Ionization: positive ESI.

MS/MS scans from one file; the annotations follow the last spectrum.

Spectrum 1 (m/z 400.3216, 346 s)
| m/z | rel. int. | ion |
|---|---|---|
| 81.070 | 651 | C6H9+ |
| 83.086 | 229 | C6H11+ |
| 85.065 | 166 | C5H9O+ |
| 93.070 | 278 | C7H9+ |
| 95.086 | 724 | C7H11+ |
| 107.086 | 401 | C8H11+ |
| 109.101 | 499 | C8H13+ |
| 121.101 | 600 | C9H13+ |
| 123.117 | 275 | C9H15+ |
| 135.117 | 853 | C10H15+ |
| 147.117 | 239 | C11H15+ |
| 149.133 | 903 | C11H17+ |
| 151.112 | 205 | C10H15O+ |
| 163.148 | 502 | C12H19+ |
| 173.133 | 173 | C13H17+ |
| 177.128 | 200 | C12H17O+ |
| 187.024 | 170 |  |
| 189.164 | 205 | C14H21+ |
| 195.139 | 314 | C12H19O2+ |
| 209.154 | 188 | C13H21O2+ |
| 213.163 | 177 | C16H21+ |
| 231.211 | 175 | C17H27+ |
| 249.185 | 204 | C16H25O2+ |
| 323.273 | 756 | C24H35+ (C2H7NO2 lost) |
| 324.277 | 236 |  |
| 341.284 | 457 | C24H37O+ (C2H5NO lost) |
| 359.295 | 999 | C24H39O2+ (C2H3N lost) |
| 360.299 | 321 |  |
Spectrum 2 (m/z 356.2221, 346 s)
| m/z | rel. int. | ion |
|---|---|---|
| 57.070 | 163 | C4H9+ |
| 67.055 | 116 | C5H7+ |
| 69.070 | 101 | C5H9+ |
| 72.081 | 73 | C4H10N+ |
| 74.097 | 99 | C4H12N+ |
| 81.070 | 184 | C6H9+ |
| 83.086 | 123 | C6H11+ |
| 91.054 | 80 | C7H7+ |
| 91.889 | 83 |  |
| 93.070 | 165 | C7H9+ |
| 95.086 | 260 | C7H11+ |
| 97.101 | 77 | C7H13+ |
| 105.070 | 92 | C8H9+ |
| 107.086 | 158 | C8H11+ |
| 109.101 | 232 | C8H13+ |
| 113.060 | 75 | C6H9O2+ |
| 119.086 | 89 | C9H11+ |
| 121.102 | 112 | C9H13+ |
| 123.117 | 80 | C9H15+ |
| 131.049 | 124 | C9H7O+ |
| 133.101 | 207 | C10H13+ |
| 135.044 | 999 | C8H7O2+ |
| 135.117 | 237 | C10H15+ |
| 136.121 | 96 |  |
| 149.133 | 113 | C11H17+ |
| 161.132 | 123 | C12H17+ |
| 225.127 | 87 | C16H17O+ |
| 356.223 | 131 | C22H30NO3+ (precursor) |
Spectrum 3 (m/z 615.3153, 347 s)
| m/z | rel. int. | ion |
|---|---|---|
| 89.060 | 26 |  |
| 148.074 | 264 | C7H11NNaO+ |
| 184.074 | 42 | C10H11NNaO+ |
| 202.084 | 999 | C10H13NNaO2+ |
| 203.088 | 103 |  |
| 311.137 | 90 | C16H20N2NaO3+ |
| 312.141 | 20 |  |
| 315.168 | 704 | C16H24N2NaO3+ |
| 316.172 | 119 |  |
| 327.168 | 226 | C17H24N2NaO3+ |
| 328.172 | 31 |  |
Spectrum 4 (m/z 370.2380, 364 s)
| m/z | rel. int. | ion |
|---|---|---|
| 56.926 | 33 |  |
| 69.025 | 40 |  |
| 69.070 | 146 | C5H9+ |
| 71.086 | 54 |  |
| 73.074 | 38 |  |
| 81.070 | 50 |  |
| 84.081 | 108 | C5H10N+ |
| 86.097 | 719 | C5H12N+ |
| 89.060 | 93 |  |
| 90.977 | 145 |  |
| 93.070 | 69 | C7H9+ |
| 95.086 | 116 | C7H11+ |
| 98.097 | 298 | C6H12N+ |
| 112.076 | 232 | C6H10NO+ |
| 131.050 | 120 | C9H7O+ |
| 135.044 | 999 | C8H7O2+ |
| 136.048 | 89 |  |
| 159.044 | 103 |  |
| 161.060 | 103 | C10H9O2+ |
| 165.091 | 134 |  |
| 248.201 | 56 | C16H26NO+ |
| 261.153 | 43 |  |
| 272.901 | 46 |  |
| 370.238 | 623 | C23H32NO3+ (precursor) |
Spectrum 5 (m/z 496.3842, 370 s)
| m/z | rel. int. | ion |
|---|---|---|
| 57.070 | 473 | C4H9+ |
| 59.050 | 187 | C3H7O+ |
| 71.086 | 615 | C5H11+ |
| 74.097 | 222 |  |
| 85.101 | 416 | C6H13+ |
| 86.105 | 55 |  |
| 87.044 | 144 | C4H7O2+ |
| 89.060 | 889 | C4H9O2+ |
| 91.889 | 94 |  |
| 95.086 | 56 | C7H11+ |
| 97.101 | 59 | C7H13+ |
| 103.039 | 999 | C4H7O3+ |
| 103.076 | 223 | C5H11O2+ |
| 131.071 | 171 | C6H11O3+ |
| 133.086 | 505 | C6H13O3+ |
| 147.065 | 61 | C6H11O4+ |
| 147.102 | 116 | C7H15O3+ |
| 155.011 | 122 |  |
| 177.113 | 116 | C8H17O4+ |
| 191.092 | 60 | C8H15O5+ |
| 251.149 | 90 | C11H23O6+ |
| 277.690 | 54 |  |
| 283.175 | 128 | C12H27O7+ |
| 297.155 | 129 | C12H25O8+ |
| 343.223 | 112 |  |
| 358.903 | 62 |  |
| 382.465 | 67 |  |
| 406.322 | 58 |  |
Spectrum 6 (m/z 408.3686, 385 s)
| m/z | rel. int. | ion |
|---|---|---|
| 57.070 | 473 | C4H9+ |
| 69.070 | 106 | C5H9+ |
| 71.086 | 440 | C5H11+ |
| 73.065 | 60 | C4H9O+ |
| 85.101 | 325 | C6H13+ |
| 86.097 | 335 |  |
| 89.060 | 999 |  |
| 95.086 | 78 | C7H11+ |
| 97.065 | 68 | C6H9O+ |
| 99.080 | 58 | C6H11O+ |
| 107.071 | 88 | C4H11O3+ |
| 109.101 | 55 | C8H13+ |
| 121.102 | 52 | C9H13+ |
| 128.107 | 338 |  |
| 133.086 | 402 |  |
| 145.134 | 879 |  |
| 149.024 | 60 |  |
| 150.027 | 53 |  |
| 151.076 | 57 |  |
| 151.097 | 70 | C6H15O4+ |
| 177.112 | 130 |  |
| 195.123 | 699 | C8H19O5+ |
| 266.960 | 52 |  |
| 303.147 | 65 |  |
| 309.984 | 48 |  |
| 319.014 | 49 |  |
| 391.341 | 214 | C22H47O5+ (NH3 lost) |
| 392.346 | 96 |  |
Spectrum 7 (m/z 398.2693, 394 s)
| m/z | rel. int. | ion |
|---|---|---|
| 67.055 | 30 | C5H7+ |
| 69.070 | 93 | C5H9+ |
| 71.086 | 39 |  |
| 81.070 | 44 |  |
| 84.081 | 310 | C5H10N+ |
| 86.097 | 876 | C5H12N+ |
| 87.100 | 55 |  |
| 87.103 | 37 |  |
| 93.070 | 38 |  |
| 95.086 | 81 | C7H11+ |
| 98.097 | 424 | C6H12N+ |
| 99.100 | 41 |  |
| 101.060 | 53 |  |
| 105.070 | 31 | C8H9+ |
| 109.101 | 41 |  |
| 112.076 | 195 | C6H10NO+ |
| 119.086 | 41 |  |
| 121.101 | 35 | C9H13+ |
| 131.049 | 33 | C9H7O+ |
| 135.044 | 809 | C8H7O2+ |
| 136.048 | 65 |  |
| 146.101 | 29 |  |
| 161.030 | 53 |  |
| 161.060 | 95 | C10H9O2+ |
| 275.965 | 30 |  |
| 276.233 | 33 | C18H30NO+ |
| 313.180 | 119 | C20H25O3+ (C5H11N lost) |
| 398.269 | 999 | C25H36NO3+ (precursor) |
Spectrum 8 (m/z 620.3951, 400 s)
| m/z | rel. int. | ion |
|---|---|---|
| 81.070 | 33 |  |
| 91.888 | 39 |  |
| 95.086 | 42 | C7H11+ |
| 107.086 | 46 | C8H11+ |
| 109.101 | 45 | C8H13+ |
| 119.086 | 39 |  |
| 125.096 | 54 | C8H13O+ |
| 145.102 | 95 | C11H13+ |
| 147.117 | 47 | C11H15+ |
| 149.133 | 51 | C11H17+ |
| 161.133 | 32 |  |
| 185.096 | 274 | C13H13O+ |
| 199.149 | 35 |  |
| 213.164 | 53 | C16H21+ |
| 215.180 | 99 | C16H23+ |
| 227.143 | 75 | C16H19O+ |
| 231.102 | 62 | C14H15O3+ |
| 241.160 | 35 |  |
| 245.154 | 113 | C16H21O2+ |
| 309.258 | 505 | C23H33+ |
| 310.261 | 102 |  |
| 319.243 | 91 | C24H31+ |
| 337.252 | 146 | C24H33O+ |
| 338.256 | 52 |  |
| 355.263 | 999 | C24H35O2+ |
| 356.267 | 274 |  |
| 373.274 | 193 | C24H37O3+ |
| 374.278 | 69 |  |
Spectrum 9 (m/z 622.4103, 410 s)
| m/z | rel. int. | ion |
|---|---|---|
| 81.070 | 108 | C6H9+ |
| 95.086 | 93 | C7H11+ |
| 107.086 | 71 | C8H11+ |
| 109.101 | 69 | C8H13+ |
| 121.101 | 78 | C9H13+ |
| 133.102 | 72 | C10H13+ |
| 135.117 | 151 | C10H15+ |
| 147.117 | 122 | C11H15+ |
| 149.133 | 111 | C11H17+ |
| 161.133 | 139 | C12H17+ |
| 163.148 | 97 | C12H19+ |
| 175.149 | 102 | C13H19+ |
| 185.097 | 639 | C13H13O+ |
| 186.100 | 81 |  |
| 189.164 | 77 | C14H21+ |
| 195.138 | 65 | C12H19O2+ |
| 201.164 | 78 | C15H21+ |
| 207.138 | 56 | C13H19O2+ |
| 215.180 | 96 | C16H23+ |
| 221.154 | 73 | C14H21O2+ |
| 231.102 | 547 | C14H15O3+ |
| 232.105 | 84 |  |
| 247.169 | 60 | C16H23O2+ |
| 275.200 | 73 | C18H27O2+ |
| 321.259 | 57 | C24H33+ |
| 339.269 | 61 | C24H35O+ |
| 357.279 | 999 | C24H37O2+ |
| 358.282 | 294 |  |
Spectrum 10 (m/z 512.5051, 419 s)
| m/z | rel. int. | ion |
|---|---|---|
| 57.070 | 106 | C4H9+ |
| 69.070 | 51 | C5H9+ |
| 70.065 | 60 | C4H8N+ |
| 71.086 | 62 | C5H11+ |
| 73.029 | 60 | C3H5O2+ |
| 85.047 | 37 |  |
| 88.076 | 140 | C4H10NO+ |
| 89.060 | 137 |  |
| 91.888 | 79 |  |
| 95.086 | 41 | C7H11+ |
| 102.008 | 39 |  |
| 102.092 | 97 | C5H12NO+ |
| 121.101 | 47 | C9H13+ |
| 133.086 | 85 |  |
| 161.803 | 45 |  |
| 171.044 | 45 |  |
| 177.113 | 62 |  |
| 256.264 | 999 | C16H34NO+ |
| 257.267 | 160 |  |
| 283.263 | 895 | C18H35O2+ |
| 284.266 | 212 |  |
| 458.987 | 47 |  |
| 512.505 | 280 | C32H66NO3+ (precursor) |
Spectrum 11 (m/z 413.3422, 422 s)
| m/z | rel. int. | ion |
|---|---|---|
| 69.070 | 231 | C5H9+ |
| 71.086 | 60 | C5H11+ |
| 81.070 | 124 | C6H9+ |
| 83.086 | 100 | C6H11+ |
| 95.086 | 273 | C7H11+ |
| 97.065 | 91 | C6H9O+ |
| 97.101 | 79 | C7H13+ |
| 105.070 | 71 | C8H9+ |
| 109.101 | 294 | C8H13+ |
| 111.081 | 108 | C7H11O+ |
| 119.086 | 368 | C9H11+ |
| 121.102 | 110 | C9H13+ |
| 123.042 | 70 |  |
| 123.117 | 71 | C9H15+ |
| 133.102 | 69 | C10H13+ |
| 135.117 | 106 | C10H15+ |
| 137.058 | 51 |  |
| 137.097 | 62 | C9H13O+ |
| 147.117 | 53 | C11H15+ |
| 149.096 | 999 | C10H13O+ |
| 149.133 | 48 | C11H17+ |
| 150.100 | 165 |  |
| 171.117 | 120 | C13H15+ |
| 209.079 | 97 |  |
| 287.236 | 50 |  |
| 377.319 | 135 | C28H41+ (2 H2O lost) |
| 395.332 | 299 | C28H43O+ (H2O lost) |
| 396.335 | 89 |  |
Spectrum 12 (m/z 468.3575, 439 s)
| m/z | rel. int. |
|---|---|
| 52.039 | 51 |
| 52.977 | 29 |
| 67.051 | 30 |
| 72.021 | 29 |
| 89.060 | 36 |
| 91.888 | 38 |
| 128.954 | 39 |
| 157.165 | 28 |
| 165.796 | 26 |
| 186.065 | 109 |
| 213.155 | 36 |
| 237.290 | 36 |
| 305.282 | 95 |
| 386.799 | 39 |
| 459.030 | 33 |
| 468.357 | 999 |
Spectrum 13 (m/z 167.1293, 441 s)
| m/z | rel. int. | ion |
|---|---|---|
| 59.061 | 52 | C2H7N2+ |
| 70.065 | 29 |  |
| 83.061 | 26 |  |
| 85.076 | 25 |  |
| 97.076 | 22 |  |
| 109.076 | 65 | C6H9N2+ (C2H6N2 lost) |
| 111.092 | 58 | C6H11N2+ (C2H4N2 lost) |
| 122.072 | 28 |  |
| 124.087 | 154 | C6H10N3+ (C2H5N lost) |
| 125.082 | 999 | C5H9N4+ (C3H6 lost) |
| 125.108 | 20 |  |
| 126.086 | 72 |  |
| 126.103 | 36 |  |
| 150.103 | 62 | C8H12N3+ (NH3 lost) |
| 167.129 | 72 | C8H15N4+ (precursor) |
Spectrum 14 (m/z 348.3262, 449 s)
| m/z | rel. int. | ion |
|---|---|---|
| 52.914 | 27 |  |
| 57.085 | 24 |  |
| 69.070 | 76 | C5H9+ |
| 77.112 | 23 |  |
| 80.092 | 23 |  |
| 81.070 | 26 | C6H9+ |
| 86.097 | 241 | C5H12N+ |
| 93.070 | 33 | C7H9+ |
| 95.085 | 30 | C7H11+ |
| 112.076 | 182 | C6H10NO+ |
| 212.877 | 29 |  |
| 271.108 | 28 |  |
| 272.178 | 27 |  |
| 277.005 | 32 |  |
| 348.326 | 999 | C23H42NO+ (precursor) |

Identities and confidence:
1 (400.3216): Ion formula C26H42NO2+; adduct and structure open. Class: Steroids and steroid derivatives.
2 (356.2221): Ion formula C22H30NO3+; adduct and structure open. Confidence 0.97.
3 (615.3153): Ion C33H44N4NaO6+, likely [M+Na]+ of C33H44N4O6; structure open. Class: Tetrapyrroles and derivatives.
Structure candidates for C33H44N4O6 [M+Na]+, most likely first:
  C=CC1=C(C)C(Cc2[nH]c(CC3=C(CCC(=O)O)C(C)C(=CC4NC(=O)C(C)C4CC)N3)c(CCC(=O)O)c2C)NC1=O 0.14
  not listed 0.86
4 (370.2380): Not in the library, but it fragments like Piperolein B (O=C(CCCCCCC=Cc1ccc2c(c1)OCO2)N1CCCCC1) offset by +26.0157 = +C2H2. Ion C23H32NO3+, neutral C23H31NO3. The link is tentative.
5 (496.3842): Ion formula C25H54NO8+; adduct and structure open. Class: Carboxylic acids and derivatives.
6 (408.3686): Ion formula C22H50NO5+; adduct and structure open. Confidence 0.94.
7 (398.2693): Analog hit: Piperolein B | O=C(CCCCCCC=Cc1ccc2c(c1)OCO2)N1CCCCC1 | [M+H]+ | delta +54.0470 | +C4H6. That gives C25H35NO3 ([M+H]+). The scaffold is a hypothesis.
8 (620.3951): Ion C38H54NO6+, likely [M+NH4]+ of C38H50O6; structure open. Class: Steroids and steroid derivatives.
Structure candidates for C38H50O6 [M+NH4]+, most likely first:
  COc1ccc2cc(C(C)C(=O)OC3CCC4(C)C(CCC5C4CC(=O)C4(C)C(C(C)CCC(=O)O)CCC54)C3)ccc2c1 (in silico) 0.21
  not listed 0.79
9 (622.4103): Ion C38H56NO6+, likely [M+NH4]+ of C38H52O6; structure open. Class: Steroids and steroid derivatives. Confidence 0.94.
Structure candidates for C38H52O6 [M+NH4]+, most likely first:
  COc1ccc2cc(C(C)C(=O)OC3CCC4(C)C(C3)CC(O)C3C4CCC4(C)C(C(C)CCC(=O)O)CCC34)ccc2c1 (in silico) 0.09
  COc1ccc2cc(C(C)C(=O)OC3CCC4(C)C(CCC5C4CC(O)C4(C)C(C(C)CCC(=O)O)CCC54)C3)ccc2c1 (in silico) 0.03
  not listed 0.88
10 (512.5051): Ion formula C32H66NO3+; adduct and structure open.
Structure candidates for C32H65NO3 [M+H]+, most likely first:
  2-[dodecyl(2-hydroxyethyl)amino]ethyl hexadecanoate, CCCCCCCCCCCCCCCC(=O)OCCN(CCO)CCCCCCCCCCCC 0.11
  not listed 0.89
11 (413.3422): Ion formula C28H45O2+; adduct and structure open.
12 (468.3575): Not annotated.
13 (167.1293): Ion formula C8H15N4+; adduct and structure open.
14 (348.3262): Ion formula C23H42NO+; adduct and structure open. Class: Piperidines.
